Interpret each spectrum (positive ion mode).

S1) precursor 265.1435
{"ions": [[81.0695, 306, "C6H9+ (C9H12O4 lost)"], [93.0696, 244, "C7H9+ (C8H12O4 lost)"], [107.0852, 262, "C8H11+ (C7H10O4 lost)"], [109.0645, 283, "C7H9O+ (C8H12O3 lost)"], [123.0801, 286, "C8H11O+ (C7H10O3 lost)"], [131.0852, 260, "C10H11+ (C5H10O4 lost)"], [137.0594, 643, "C8H9O2+ (C7H12O2 lost)"], [137.0958, 375, "C9H13O+ (C6H8O3 lost)"], [145.1008, 327, "C11H13+ (C4H8O4 lost)"], [159.1166, 294, "C12H15+ (C3H6O4 lost)"], [205.0855, 298, "C12H13O3+ (C3H8O lost)"], [205.1220, 427, "C13H17O2+ (C2H4O2 lost)"], [219.1376, 336, "C14H19O2+ (CH2O2 lost)"], [233.0805, 245], [237.1481, 367, "C14H21O3+ (CO lost)"], [247.1325, 362, "C15H19O3+ (H2O lost)"], [247.1688, 274], [265.1430, 999, "precursor"]]}
Which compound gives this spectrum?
The ion is C15H21O4+. Confidence 1.00. RT 506 s.

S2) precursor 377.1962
{"ions": [[211.1114, 200, "C15H15O+ (C6H14O5 lost)"], [229.1217, 216, "C15H17O2+ (C6H12O4 lost)"], [257.1167, 266, "C16H17O3+ (C5H12O3 lost)"], [257.1532, 202, "C17H21O2+ (C4H8O4 lost)"], [271.1324, 226, "C17H19O3+ (C4H10O3 lost)"], [274.1928, 739, "C18H26O2+•"], [285.1115, 254], [285.1481, 260, "C18H21O3+ (C3H8O3 lost)"], [299.1271, 228, "C18H19O4+ (C3H10O2 lost)"], [299.1637, 392, "C19H23O3+ (C2H6O3 lost)"], [303.1587, 210, "C18H23O4+ (C3H6O2 lost)"], [317.1378, 281, "C18H21O5+ (C3H8O lost)"], [317.1742, 312, "C19H25O4+ (C2H4O2 lost)"], [327.1586, 367, "C20H23O4+ (CH6O2 lost)"], [345.1328, 258], [345.1692, 484, "C20H25O5+ (CH4O lost)"], [359.1849, 337, "C21H27O5+ (H2O lost)"], [377.1950, 999, "precursor"]]}
What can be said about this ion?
The ion is C21H29O6+. Confidence 1.00. RT 506 s.

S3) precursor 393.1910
{"ions": [[175.0751, 307, "C11H11O2+"], [218.1300, 410, "C14H18O2+•"], [227.1064, 252, "C15H15O2+ (C6H14O5 lost)"], [241.1219, 249, "C16H17O2+ (C5H12O5 lost)"], [255.1377, 265, "C17H19O2+ (C4H10O5 lost)"], [259.1327, 214, "C16H19O3+ (C5H10O4 lost)"], [273.1119, 224, "C16H17O4+ (C5H12O3 lost)"], [273.1482, 253, "C17H21O3+ (C4H8O4 lost)"], [283.1328, 248, "C18H19O3+ (C3H10O4 lost)"], [301.1432, 339, "C18H21O4+ (C3H8O3 lost)"], [315.1588, 442, "C19H23O4+ (C2H6O3 lost)"], [329.1378, 223, "C19H21O5+ (C2H8O2 lost)"], [333.1694, 297, "C19H25O5+ (C2H4O2 lost)"], [343.1539, 329, "C20H23O5+ (CH6O2 lost)"], [361.1276, 222], [361.1645, 444, "C20H25O6+ (CH4O lost)"], [375.1801, 325, "C21H27O6+ (H2O lost)"], [393.1903, 999, "precursor"]]}
Best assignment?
Likely formula C21H28O7 ([M+H]+, ion C21H29O7+). Confidence 0.85. RT 506 s.

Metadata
Instrument: Orbitrap Fusion Lumos
Preparation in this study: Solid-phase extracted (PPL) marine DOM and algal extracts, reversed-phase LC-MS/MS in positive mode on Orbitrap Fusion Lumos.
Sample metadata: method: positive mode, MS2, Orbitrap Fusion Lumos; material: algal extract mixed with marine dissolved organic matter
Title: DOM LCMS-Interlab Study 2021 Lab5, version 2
